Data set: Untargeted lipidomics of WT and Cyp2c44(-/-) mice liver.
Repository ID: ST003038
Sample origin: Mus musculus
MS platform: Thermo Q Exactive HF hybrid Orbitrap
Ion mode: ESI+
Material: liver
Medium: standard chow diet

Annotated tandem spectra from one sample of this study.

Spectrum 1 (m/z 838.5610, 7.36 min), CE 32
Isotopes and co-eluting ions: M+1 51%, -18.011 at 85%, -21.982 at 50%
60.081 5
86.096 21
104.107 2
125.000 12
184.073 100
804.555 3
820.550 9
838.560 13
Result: Unknown.

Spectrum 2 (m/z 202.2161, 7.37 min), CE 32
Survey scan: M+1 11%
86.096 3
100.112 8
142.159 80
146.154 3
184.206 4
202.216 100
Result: Likely formula C12H27NO ([M+H]+, ion C12H28NO+).
Possible structures for C12H27NO [M+H]+ (probability): 0.16 4-(dibutylamino)butan-2-ol, CCCCN(CCCC)CCC(C)O (in silico) | 0.84 other
Peak formulas, by exact mass: 100.112 C6H14N+ (loss of C6H14O) | 142.159 C9H20N+ (loss of C3H8O) | 184.206 C12H26N+ (loss of H2O) | 202.216 C12H28NO+ (precursor)

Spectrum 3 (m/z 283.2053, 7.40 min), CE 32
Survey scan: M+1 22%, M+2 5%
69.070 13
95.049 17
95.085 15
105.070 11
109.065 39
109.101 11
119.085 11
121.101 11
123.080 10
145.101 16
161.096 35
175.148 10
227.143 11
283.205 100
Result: Composition C20H27O+; not identified further.
Peak formulas, by exact mass: 69.070 C5H9+ | 95.049 C6H7O+ (loss of C14H20) | 95.085 C7H11+ (loss of C13H16O) | 105.070 C8H9+ (loss of C12H18O) | 109.065 C7H9O+ (loss of C13H18) | 109.101 C8H13+ (loss of C12H14O) | 119.085 C9H11+ (loss of C11H16O) | 145.101 C11H13+ (loss of C9H14O) | 161.096 C11H13O+ (loss of C9H14) | 175.148 C13H19+ (loss of C7H8O) | 227.143 C16H19O+ (loss of C4H8) | 283.205 C20H27O+ (precursor)

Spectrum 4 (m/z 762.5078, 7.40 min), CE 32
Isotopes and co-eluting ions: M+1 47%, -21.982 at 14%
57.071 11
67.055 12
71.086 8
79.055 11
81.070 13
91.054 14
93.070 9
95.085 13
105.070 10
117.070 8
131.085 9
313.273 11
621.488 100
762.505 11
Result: Composition C43H73NO8P+; not identified further.
Peak formulas, by exact mass: 57.071 C4H9+ | 67.055 C5H7+ | 71.086 C5H11+ | 79.055 C6H7+ | 81.070 C6H9+ | 91.054 C7H7+ | 93.070 C7H9+ | 95.085 C7H11+ | 105.070 C8H9+ | 117.070 C9H9+ | 131.085 C10H11+ | 313.273 C19H37O3+ | 621.488 C41H65O4+ (loss of C2H8NO4P) | 762.505 C43H73NO8P+ (precursor)

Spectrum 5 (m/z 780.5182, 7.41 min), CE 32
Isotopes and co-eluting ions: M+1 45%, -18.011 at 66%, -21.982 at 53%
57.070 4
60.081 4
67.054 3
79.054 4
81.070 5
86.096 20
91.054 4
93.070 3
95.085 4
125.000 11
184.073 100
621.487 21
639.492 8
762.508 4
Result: Composition C43H75NO9P+; not identified further.
Peak formulas, by exact mass: 60.081 C3H10N+ | 81.070 C6H9+ | 86.096 C5H12N+ | 91.054 C7H7+ | 95.085 C7H11+ | 125.000 C2H6O4P+ | 184.073 C5H15NO4P+

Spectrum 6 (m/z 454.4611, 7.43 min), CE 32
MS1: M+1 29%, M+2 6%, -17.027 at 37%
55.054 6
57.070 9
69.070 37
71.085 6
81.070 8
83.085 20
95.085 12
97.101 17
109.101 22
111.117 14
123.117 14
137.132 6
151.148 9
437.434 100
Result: Ion formula probably C29H60NO2+.
Peak formulas, by exact mass: 55.054 C4H7+ | 57.070 C4H9+ | 69.070 C5H9+ | 71.085 C5H11+ | 81.070 C6H9+ | 83.085 C6H11+ | 95.085 C7H11+ | 97.101 C7H13+ | 109.101 C8H13+ | 111.117 C8H15+ | 137.132 C10H17+ | 151.148 C11H19+ | 437.434 C29H57O2+ (loss of NH3)

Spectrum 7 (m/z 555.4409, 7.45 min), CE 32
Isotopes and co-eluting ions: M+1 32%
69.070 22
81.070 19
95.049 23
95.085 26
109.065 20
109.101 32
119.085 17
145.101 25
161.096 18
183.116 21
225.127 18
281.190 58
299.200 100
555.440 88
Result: Composition C36H59O4+; not identified further.
Peak formulas, by exact mass: 69.070 C5H9+ | 81.070 C6H9+ | 95.049 C6H7O+ | 95.085 C7H11+ | 109.065 C7H9O+ | 109.101 C8H13+ | 119.085 C9H11+ | 145.101 C11H13+ | 161.096 C11H13O+ | 183.116 C14H15+ | 225.127 C16H17O+ | 281.190 C20H25O+ | 299.200 C20H27O2+ | 555.440 C36H59O4+ (precursor)

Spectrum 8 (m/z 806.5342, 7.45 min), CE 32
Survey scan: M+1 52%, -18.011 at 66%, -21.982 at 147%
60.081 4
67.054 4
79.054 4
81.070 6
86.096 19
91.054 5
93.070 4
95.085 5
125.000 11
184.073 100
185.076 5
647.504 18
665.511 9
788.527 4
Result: Composition C45H77NO9P+; not identified further.
Peak formulas, by exact mass: 60.081 C3H10N+ | 67.054 C5H7+ | 79.054 C6H7+ | 81.070 C6H9+ | 86.096 C5H12N+ | 91.054 C7H7+ | 93.070 C7H9+ | 95.085 C7H11+ | 125.000 C2H6O4P+ | 184.073 C5H15NO4P+

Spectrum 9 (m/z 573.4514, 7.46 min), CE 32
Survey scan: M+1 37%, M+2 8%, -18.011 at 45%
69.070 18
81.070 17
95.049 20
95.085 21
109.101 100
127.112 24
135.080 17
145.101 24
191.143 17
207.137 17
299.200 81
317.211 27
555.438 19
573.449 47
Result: Composition C36H61O5+; not identified further.
Peak formulas, by exact mass: 69.070 C5H9+ | 81.070 C6H9+ | 95.049 C6H7O+ | 95.085 C7H11+ | 109.101 C8H13+ | 127.112 C8H15O+ | 135.080 C9H11O+ | 145.101 C11H13+ | 191.143 C13H19O+ | 207.137 C13H19O2+ | 299.200 C20H27O2+ | 317.211 C20H29O3+ | 555.438 C36H59O4+ (loss of H2O) | 573.449 C36H61O5+ (precursor)

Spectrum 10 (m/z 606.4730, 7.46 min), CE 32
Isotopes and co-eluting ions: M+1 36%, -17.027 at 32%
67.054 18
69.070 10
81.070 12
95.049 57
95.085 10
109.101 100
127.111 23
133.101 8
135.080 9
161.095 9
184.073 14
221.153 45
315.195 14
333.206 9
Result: Likely formula C36H60O6 ([M+NH4]+, ion C36H64NO6+).
Peak formulas, by exact mass: 67.054 C5H7+ | 69.070 C5H9+ | 81.070 C6H9+ | 95.049 C6H7O+ | 95.085 C7H11+ | 109.101 C8H13+ | 127.111 C8H15O+ | 133.101 C10H13+ | 135.080 C9H11O+ | 161.095 C11H13O+ | 184.073 C9H12O4+• | 221.153 C14H21O2+ | 315.195 C20H27O3+ | 333.206 C20H29O4+

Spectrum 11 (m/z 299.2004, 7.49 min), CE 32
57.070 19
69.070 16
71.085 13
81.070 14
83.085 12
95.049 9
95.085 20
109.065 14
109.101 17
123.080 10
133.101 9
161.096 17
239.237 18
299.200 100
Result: Composition C20H27O2+; not identified further.
Peak formulas, by exact mass: 57.070 C4H9+ | 69.070 C5H9+ | 71.085 C5H11+ | 81.070 C6H9+ | 83.085 C6H11+ | 95.049 C6H7O+ | 95.085 C7H11+ | 109.065 C7H9O+ (loss of C13H18O) | 109.101 C8H13+ (loss of C12H14O2) | 133.101 C10H13+ (loss of C10H14O2) | 161.096 C11H13O+ (loss of C9H14O) | 299.200 C20H27O2+ (precursor)

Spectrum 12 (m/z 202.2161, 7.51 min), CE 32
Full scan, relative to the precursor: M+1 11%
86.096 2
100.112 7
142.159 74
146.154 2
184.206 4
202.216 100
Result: Likely formula C12H27NO ([M+H]+, ion C12H28NO+).
Possible structures for C12H27NO [M+H]+ (probability): 0.16 4-(dibutylamino)butan-2-ol, CCCCN(CCCC)CCC(C)O (in silico) | 0.84 other
Peak formulas, by exact mass: 100.112 C6H14N+ (loss of C6H14O) | 142.159 C9H20N+ (loss of C3H8O) | 184.206 C12H26N+ (loss of H2O) | 202.216 C12H28NO+ (precursor)

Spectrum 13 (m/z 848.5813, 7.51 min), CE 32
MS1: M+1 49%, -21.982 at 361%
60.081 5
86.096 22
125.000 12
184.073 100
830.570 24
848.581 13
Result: Likely formula C48H82NO9P ([M+H]+, ion C48H83NO9P+).
Peak formulas, by exact mass: 60.081 C3H10N+ | 86.096 C5H12N+ | 125.000 C2H6O4P+ | 184.073 C5H15NO4P+ | 830.570 C48H81NO8P+ (loss of H2O) | 848.581 C48H83NO9P+ (precursor)

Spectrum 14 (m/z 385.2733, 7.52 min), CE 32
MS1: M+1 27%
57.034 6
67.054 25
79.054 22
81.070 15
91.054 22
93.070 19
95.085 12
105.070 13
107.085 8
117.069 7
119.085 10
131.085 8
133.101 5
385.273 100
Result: Composition C25H37O3+; not identified further.
Peak formulas, by exact mass: 57.034 C3H5O+ | 67.054 C5H7+ | 79.054 C6H7+ | 81.070 C6H9+ | 91.054 C7H7+ | 93.070 C7H9+ | 95.085 C7H11+ | 105.070 C8H9+ | 107.085 C8H11+ | 117.069 C9H9+ | 119.085 C9H11+ | 131.085 C10H11+ | 133.101 C10H13+ | 385.273 C25H37O3+ (precursor)

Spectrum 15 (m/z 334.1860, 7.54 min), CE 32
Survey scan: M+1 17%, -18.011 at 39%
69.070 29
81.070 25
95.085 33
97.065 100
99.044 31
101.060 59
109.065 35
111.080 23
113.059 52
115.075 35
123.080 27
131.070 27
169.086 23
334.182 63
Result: Unassigned.

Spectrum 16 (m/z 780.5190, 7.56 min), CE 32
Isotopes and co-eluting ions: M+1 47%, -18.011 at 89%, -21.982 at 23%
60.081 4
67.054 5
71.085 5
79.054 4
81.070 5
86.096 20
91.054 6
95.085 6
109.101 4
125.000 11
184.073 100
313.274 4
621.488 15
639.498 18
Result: Composition C43H75NO9P+; not identified further. Likely class: Glycerophospholipids.
Peak formulas, by exact mass: 60.081 C3H10N+ | 67.054 C5H7+ | 71.085 C5H11+ | 79.054 C6H7+ | 81.070 C6H9+ | 86.096 C5H12N+ | 91.054 C7H7+ | 95.085 C7H11+ | 109.101 C8H13+ | 125.000 C2H6O4P+ | 184.073 C5H15NO4P+ | 313.274 C19H37O3+ | 639.498 C41H67O5+ (loss of C2H8NO4P)

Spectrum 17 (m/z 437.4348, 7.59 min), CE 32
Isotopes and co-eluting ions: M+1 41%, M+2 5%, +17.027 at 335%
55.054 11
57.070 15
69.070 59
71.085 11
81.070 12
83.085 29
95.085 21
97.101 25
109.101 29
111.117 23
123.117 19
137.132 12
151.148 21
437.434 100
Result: Composition C29H57O2+; not identified further.
Peak formulas, by exact mass: 55.054 C4H7+ | 57.070 C4H9+ | 69.070 C5H9+ | 71.085 C5H11+ | 81.070 C6H9+ | 83.085 C6H11+ | 95.085 C7H11+ | 97.101 C7H13+ | 109.101 C8H13+ | 111.117 C8H15+ | 137.132 C10H17+ | 151.148 C11H19+ | 437.434 C29H57O2+ (precursor)

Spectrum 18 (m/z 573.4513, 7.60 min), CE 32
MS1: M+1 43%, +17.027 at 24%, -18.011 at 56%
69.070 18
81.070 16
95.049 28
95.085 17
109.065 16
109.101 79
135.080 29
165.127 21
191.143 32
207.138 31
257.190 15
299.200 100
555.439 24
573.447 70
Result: Composition C36H61O5+; not identified further.
Peak formulas, by exact mass: 69.070 C5H9+ | 81.070 C6H9+ | 95.049 C6H7O+ | 95.085 C7H11+ | 109.065 C7H9O+ | 109.101 C8H13+ | 135.080 C9H11O+ | 165.127 C11H17O+ | 191.143 C13H19O+ | 207.138 C13H19O2+ | 257.190 C18H25O+ | 299.200 C20H27O2+ | 555.439 C36H59O4+ (loss of H2O) | 573.447 C36H61O5+ (precursor)

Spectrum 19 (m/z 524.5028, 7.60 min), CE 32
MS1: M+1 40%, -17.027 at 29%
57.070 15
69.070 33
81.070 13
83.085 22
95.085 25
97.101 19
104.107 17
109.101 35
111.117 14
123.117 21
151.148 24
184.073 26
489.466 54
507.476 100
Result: Ion formula probably C33H66NO3+.
Peak formulas, by exact mass: 57.070 C4H9+ | 69.070 C5H9+ | 81.070 C6H9+ | 83.085 C6H11+ | 95.085 C7H11+ | 97.101 C7H13+ | 109.101 C8H13+ | 111.117 C8H15+ | 151.148 C11H19+ | 489.466 C33H61O2+ (loss of H2O + NH3) | 507.476 C33H63O3+ (loss of NH3)

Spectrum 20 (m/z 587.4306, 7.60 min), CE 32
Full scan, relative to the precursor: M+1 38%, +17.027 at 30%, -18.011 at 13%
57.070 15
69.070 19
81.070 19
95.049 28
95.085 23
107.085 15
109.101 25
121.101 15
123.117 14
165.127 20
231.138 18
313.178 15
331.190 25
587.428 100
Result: Composition C36H59O6+; not identified further.
Peak formulas, by exact mass: 57.070 C4H9+ | 69.070 C5H9+ | 81.070 C6H9+ | 95.049 C6H7O+ | 95.085 C7H11+ | 107.085 C8H11+ | 109.101 C8H13+ | 165.127 C11H17O+ | 231.138 C15H19O2+ | 313.178 C20H25O3+ | 331.190 C20H27O4+ | 587.428 C36H59O6+ (precursor)
